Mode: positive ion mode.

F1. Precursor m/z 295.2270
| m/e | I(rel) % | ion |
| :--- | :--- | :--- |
| 67.0547 | 48 | C5H7+ |
| 69.0703 | 34 | C5H9+ |
| 79.0545 | 33 | C6H7+ |
| 81.0702 | 78 | C6H9+ |
| 83.0858 | 33 | C6H11+ |
| 85.1014 | 35 | C6H13+ |
| 93.0701 | 64 | C7H9+ |
| 95.0857 | 100 | C7H11+ |
| 97.1014 | 28 | C7H13+ |
| 107.0858 | 66 | C8H11+ |
| 109.1015 | 67 | C8H13+ |
| 113.0963 | 45 | C7H13O+ |
| 119.0859 | 32 | C9H11+ |
| 121.1016 | 78 | C9H13+ |
| 123.1171 | 32 | C9H15+ |
| 133.1017 | 55 | C10H13+ |
| 135.1173 | 52 | C10H15+ |
| 147.1173 | 34 | C11H15+ |
| 149.1329 | 44 | C11H17+ |
| 277.2166 | 72 | C18H29O2+ loss of H2O |
| 279.2325 | 47 |  |
| 295.2275 | 28 | C18H31O3+ precursor |
Which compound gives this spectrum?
Ion formula C18H31O3+; adduct and structure open. RT 4.9 min.

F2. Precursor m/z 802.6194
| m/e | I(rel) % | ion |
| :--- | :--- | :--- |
| 81.0702 | 3 |  |
| 135.1172 | 4 | C10H15+ |
| 175.1487 | 3 |  |
| 195.1386 | 4 |  |
| 215.1798 | 5 | C16H23+ |
| 221.1540 | 4 | C14H21O2+ |
| 229.1955 | 3 |  |
| 243.2110 | 3 |  |
| 321.2581 | 4 |  |
| 339.2688 | 13 | C24H35O+ |
| 357.2794 | 100 | C24H37O2+ |
| 358.2827 | 26 |  |
| 375.2901 | 6 | C24H39O3+ |
| 410.3272 | 4 | C24H44NO4+ |
| 413.2669 | 15 |  |
Which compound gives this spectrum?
Ion formula C48H84NO8+; adduct and structure open. Another ion of the same compound would help confirm this. RT 5.0 min.

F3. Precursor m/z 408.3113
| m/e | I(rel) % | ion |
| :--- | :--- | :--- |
| 95.0856 | 3 |  |
| 107.0857 | 4 | C8H11+ |
| 121.1015 | 4 |  |
| 133.1015 | 3 |  |
| 135.1172 | 4 | C10H15+ |
| 145.1016 | 3 |  |
| 147.1172 | 5 | C11H15+ |
| 159.1171 | 5 | C12H15+ |
| 161.1327 | 4 | C12H17+ |
| 199.1488 | 3 |  |
| 211.1486 | 3 |  |
| 213.1642 | 8 | C16H21+ |
| 227.1797 | 4 |  |
| 285.2218 | 4 |  |
| 319.2425 | 10 | C24H31+ loss of H11NO4 |
| 337.2530 | 43 | C24H33O+ loss of H9NO3 |
| 338.2563 | 13 |  |
| 355.2636 | 100 | C24H35O2+ loss of 2 H2O + NH3 |
| 356.2670 | 31 |  |
| 373.2741 | 36 | C24H37O3+ loss of H2O + NH3 |
| 374.2775 | 11 |  |
| 408.3113 | 7 | C24H42NO4+ precursor |
Which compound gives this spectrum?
Ion formula C24H42NO4+; adduct and structure open. RT 5.0 min.

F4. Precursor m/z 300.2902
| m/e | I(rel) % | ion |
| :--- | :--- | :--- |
| 57.0704 | 7 | C4H9+ |
| 58.0657 | 15 | C3H8N+ |
| 67.0546 | 5 | C5H7+ |
| 69.0703 | 1 | C5H9+ |
| 71.0859 | 4 | C5H11+ |
| 81.0338 | 2 | C5H5O+ |
| 81.0701 | 9 | C6H9+ |
| 85.1014 | 3 | C6H13+ |
| 93.0700 | 2 | C7H9+ |
| 95.0857 | 8 | C7H11+ |
| 104.0708 | 23 | C4H10NO2+ |
| 109.1015 | 3 | C8H13+ |
| 112.0760 | 2 | C6H10NO+ |
| 119.0859 | 1 | C9H11+ |
| 121.1014 | 2 | C9H13+ |
| 123.1172 | 2 | C9H15+ |
| 133.1017 | 2 | C10H13+ |
| 135.1172 | 2 | C10H15+ |
| 137.1330 | 1 | C10H17+ |
| 227.0706 | 2 |  |
| 282.2796 | 2 | C18H36NO+ loss of H2O |
| 300.2901 | 100 | C18H38NO2+ precursor |
Annotation?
Ion formula C18H38NO2+; adduct and structure open. RT 5.0 min.

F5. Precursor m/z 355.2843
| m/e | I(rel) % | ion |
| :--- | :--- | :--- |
| 67.0547 | 74 | C5H7+ |
| 69.0703 | 45 | C5H9+ |
| 79.0545 | 46 | C6H7+ |
| 81.0338 | 33 | C5H5O+ |
| 81.0702 | 100 | C6H9+ |
| 91.0543 | 32 | C7H7+ |
| 93.0701 | 89 | C7H9+ |
| 95.0857 | 68 | C7H11+ |
| 97.0650 | 38 | C6H9O+ |
| 107.0858 | 57 | C8H11+ |
| 109.1015 | 49 | C8H13+ |
| 111.0808 | 54 | C7H11O+ |
| 119.0858 | 33 | C9H11+ |
| 121.1015 | 59 | C9H13+ |
| 131.0861 | 30 | C10H11+ |
| 133.1015 | 52 | C10H13+ |
| 135.1172 | 88 | C10H15+ |
| 137.0602 | 40 | C8H9O2+ |
| 149.1329 | 48 | C11H17+ |
| 151.1120 | 43 | C10H15O+ |
| 159.1171 | 44 | C12H15+ |
| 299.0551 | 31 |  |
What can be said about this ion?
Likely formula C21H38O4 ([M+H]+, ion C21H39O4+). RT 5.0 min.

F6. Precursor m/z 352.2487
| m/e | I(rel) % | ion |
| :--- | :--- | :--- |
| 67.0547 | 4 | C5H7+ |
| 71.0859 | 12 | C5H11+ |
| 80.9482 | 5 |  |
| 81.0701 | 6 | C6H9+ |
| 83.0858 | 4 | C6H11+ |
| 95.0858 | 5 | C7H11+ |
| 97.1014 | 14 | C7H13+ |
| 99.0807 | 6 | C6H11O+ |
| 107.0494 | 5 | C7H7O+ |
| 107.0859 | 7 | C8H11+ |
| 121.1015 | 5 | C9H13+ |
| 125.0964 | 14 | C8H13O+ |
| 137.0603 | 100 | C8H9O2+ |
| 151.0758 | 6 | C9H11O2+ |
| 182.1548 | 7 | C11H20NO+ |
| 189.1128 | 6 | C9H17O4+ |
| 230.1408 | 4 |  |
| 236.1646 | 20 | C14H22NO2+ |
| 277.1802 | 7 | C17H25O3+ loss of C3H9NO |
| 334.2381 | 32 | C20H32NO3+ loss of H2O |
| 335.2408 | 10 |  |
| 352.2489 | 23 | C20H34NO4+ precursor |
What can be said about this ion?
Ion formula C20H34NO4+; adduct and structure open. RT 5.1 min.

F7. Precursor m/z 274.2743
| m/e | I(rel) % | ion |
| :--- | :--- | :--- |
| 57.0704 | 3 | C4H9+ |
| 61.9294 | 1 |  |
| 70.0654 | 2 |  |
| 81.0701 | 3 | C6H9+ |
| 81.9920 | 1 |  |
| 83.0492 | 2 | C5H7O+ |
| 88.0759 | 11 |  |
| 90.9767 | 2 |  |
| 91.0543 | 2 |  |
| 93.0701 | 2 | C7H9+ |
| 95.0856 | 3 | C7H11+ |
| 100.0696 | 2 |  |
| 105.0700 | 1 |  |
| 106.0864 | 6 |  |
| 107.0859 | 2 | C8H11+ |
| 119.0860 | 4 |  |
| 121.0651 | 3 |  |
| 135.1173 | 2 | C10H15+ |
| 147.0807 | 6 |  |
| 149.0602 | 2 |  |
| 256.2643 | 7 | C16H34NO+ loss of H2O |
| 274.2744 | 100 | C16H36NO2+ precursor |
Which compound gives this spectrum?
Ion formula C16H36NO2+; adduct and structure open. RT 5.0 min.

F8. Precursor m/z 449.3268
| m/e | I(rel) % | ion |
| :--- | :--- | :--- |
| 67.0548 | 8 | C5H7+ |
| 81.0702 | 12 | C6H9+ |
| 85.0650 | 12 | C5H9O+ |
| 93.0702 | 9 | C7H9+ |
| 95.0858 | 12 | C7H11+ |
| 107.0860 | 12 | C8H11+ |
| 109.1016 | 7 | C8H13+ |
| 113.0602 | 8 | C6H9O2+ |
| 133.1020 | 9 | C10H13+ |
| 147.1173 | 8 | C11H15+ |
| 151.0760 | 7 | C9H11O2+ |
| 161.1329 | 7 | C12H17+ |
| 177.0920 | 9 | C11H13O2+ |
| 253.1953 | 31 |  |
| 271.2061 | 33 | C19H27O+ |
| 272.2100 | 10 |  |
| 289.2166 | 100 | C19H29O2+ |
| 290.2199 | 24 |  |
| 397.3122 | 9 |  |
| 415.3221 | 8 |  |
| 431.3166 | 20 | C27H43O4+ loss of H2O |
| 449.3253 | 12 | C27H45O5+ precursor |
Best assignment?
Ion formula C27H45O5+; adduct and structure open. RT 4.9 min.

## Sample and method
Species: Homo sapiens
MS platform: Q Exactive
Preparation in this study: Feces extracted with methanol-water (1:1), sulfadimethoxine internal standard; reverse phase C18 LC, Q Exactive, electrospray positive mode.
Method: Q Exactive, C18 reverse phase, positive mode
Material form: lyophilized
Treatment: vegan diet
Material: feces
Extract: methanol-water (1:1)
Title: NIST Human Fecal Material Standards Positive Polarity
